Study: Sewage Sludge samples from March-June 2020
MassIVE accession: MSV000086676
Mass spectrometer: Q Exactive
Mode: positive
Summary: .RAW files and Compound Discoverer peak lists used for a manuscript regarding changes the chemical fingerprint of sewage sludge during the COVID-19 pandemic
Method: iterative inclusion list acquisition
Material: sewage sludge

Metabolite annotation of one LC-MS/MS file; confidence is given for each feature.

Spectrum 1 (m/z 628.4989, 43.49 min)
strong (>30%): 89.060 [C4H9O2+] 628.499 [C32H70NO10+ precursor] 133.086 [C6H13O3+] 71.086 [C5H11+] 611.472 57.071 [C4H9+]
medium (5-30%): 85.102 [C6H13+] 177.112 [C8H17O4+] 73.066 [C4H9O+] 87.045 [C4H7O2+] 285.278
weak (<5%): 415.253 117.091 [C6H13O2+] 97.102 [C7H13+] 329.305 107.070 [C4H11O3+] 83.086 [C6H11+] 69.071 [C5H9+] 99.117 [C7H15+] 111.117 [C8H15+] 55.055 [C4H7+] 221.139 [C10H21O5+] 67.942 283.176 [C12H27O7+] 131.071 [C6H11O3+] 567.442 113.133 [C8H17+] 327.200
Assignment: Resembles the [M+NH4]+ spectrum of Polidocanol (CCCCCCCCCCCCOCCOCCOCCOCCOCCOCCOCCOCCOCCO, m/z 600.4681); the precursor differs by +C2H4. So [M+NH4]+ of C32H66O10. Suggests C2H4 more (chain two carbons longer, or two methyls).

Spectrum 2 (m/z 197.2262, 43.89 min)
strong (>30%): 57.071 [C4H9+] 71.086 [C5H11+]
medium (5-30%): 85.102 [C6H13+] 92.011 75.035 63.025 75.926
Assignment: Ion formula C14H29+; adduct and structure open. (p = 0.99).
Candidates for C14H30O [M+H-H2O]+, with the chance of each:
  tetradecan-1-ol, CCCCCCCCCCCCCCO (0.25)
  not listed (0.75)

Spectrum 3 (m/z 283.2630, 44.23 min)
strong (>30%): 69.071 [C5H9+] 83.086 [C6H11+] 57.071 [C4H9+] 97.102 [C7H13+] 95.086 [C7H11+] 248.246 81.071 [C6H9+] 266.257 55.055 [C4H7+] 71.086 [C5H11+] 98.105 135.117 [C10H15+]
medium (5-30%): 97.065 [C6H9O+] 121.101 [C9H13+] 265.252 70.074 112.120 84.090 111.081 [C7H11O+] 67.055 [C5H7+] 85.102 [C6H13+] 100.076 111.118 [C8H15+] 96.090 107.086 [C8H11+] 109.102 [C8H13+] 136.120 149.133 [C11H17+]
Assignment: Ion formula C18H35O2+; adduct and structure open. (p = 1.00)

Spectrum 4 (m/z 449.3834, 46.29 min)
strong (>30%): 89.060 449.384 [C25H53O6+ precursor] 133.086 57.071 [C4H9+] 71.086 [C5H11+]
medium (5-30%): 85.102 [C6H13+] 239.149 [C10H23O6+] 177.112
weak (<5%): 73.066 [C4H9O+] 107.071 299.294 97.102 151.096 69.071 83.086 87.045 99.118 55.055 86.105 343.321 149.024 195.123 150.027 53.003 125.133 72.090 111.117 255.269
Assignment: Likely formula C25H52O6 ([M+H]+, ion C25H53O6+). (p = 0.94).
Candidates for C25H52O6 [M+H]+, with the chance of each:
  CCCCCCCCCCCCCCCOCCOCCOCCOCCOCCO (0.30)
  not listed (0.70)

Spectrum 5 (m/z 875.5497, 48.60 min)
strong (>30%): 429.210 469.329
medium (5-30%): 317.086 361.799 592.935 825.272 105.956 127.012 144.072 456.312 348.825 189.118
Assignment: No confident match or formula.

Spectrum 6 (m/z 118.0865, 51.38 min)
strong (>30%): 118.087 [C5H12NO2+ precursor]
medium (5-30%): 72.082 [C4H10N+ (loss of CH2O2)]
weak (<5%): 84.968 75.922 58.066 [C3H8N+ (loss of C2H4O2)] 53.072
Assignment: Ion formula C5H12NO2+; adduct and structure open. (p = 0.94)

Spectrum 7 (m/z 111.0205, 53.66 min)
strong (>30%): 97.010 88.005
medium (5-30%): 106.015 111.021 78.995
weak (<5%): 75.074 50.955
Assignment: No annotation.

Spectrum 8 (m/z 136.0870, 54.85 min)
strong (>30%): 136.088 [C7H10N3+ precursor] 96.069 109.077 [C6H9N2+ (loss of HCN)]
medium (5-30%): 94.049 95.061 [C5H7N2+ (loss of C2H3N)] 95.056 93.045 [C5H5N2+ (loss of C2H5N)] 68.050 [C4H6N+ (loss of C3H4N2)] 94.053 [C5H6N2+•] 54.035 [C3H4N+ (loss of C4H6N2)]
weak (<5%): 84.033 85.036 119.061 [C7H7N2+ (loss of NH3)] 107.061 81.045 83.061 108.056 84.028 83.025 109.040 67.030 82.066 121.108 52.019 67.042
Assignment: Ion formula C7H10N3+; adduct and structure open. (p = 1.00)

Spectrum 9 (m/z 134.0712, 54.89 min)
strong (>30%): 134.072 [C7H8N3+ precursor] 93.045 [C5H5N2+ (loss of C2H3N)]
medium (5-30%): 111.056 66.035 [C4H4N+ (loss of C3H4N2)] 107.061 [C6H7N2+ (loss of HCN)]
weak (<5%): 52.019 94.053 125.071 92.038 65.027 80.050 56.050
Assignment: Ion formula C7H8N3+; adduct and structure open. (p = 1.00)
